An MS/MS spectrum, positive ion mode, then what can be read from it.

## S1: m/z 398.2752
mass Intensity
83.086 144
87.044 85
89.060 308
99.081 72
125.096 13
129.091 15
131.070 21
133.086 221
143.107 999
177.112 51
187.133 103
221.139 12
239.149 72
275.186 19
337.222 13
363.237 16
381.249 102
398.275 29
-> Peaks explained: 143.107 C8H15O2+, 89.060 C4H9O2+. C18H40NO8+; most likely C18H36O8 as [M+NH4]+. No structure assigned. Class: Organooxygen compounds. Estimated probability 1.00. It comes off at 5.4 min.
Ranked candidates for C18H36O8 [M+NH4]+: CC(C)(C)C(=O)COCCOCCOCCOCCOCCOCCO (in silico): 0.10; CC(=O)CCCCOCCOCCOCCOCCOCCOCCO: 0.06; not listed: 0.84

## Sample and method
Source given for the study: Ocean Environmental Samples
MS platform: Q Exactive
Method: Q Exactive LC-MS
Study: 220420 PlumesBlooms EnvMetabOrbi
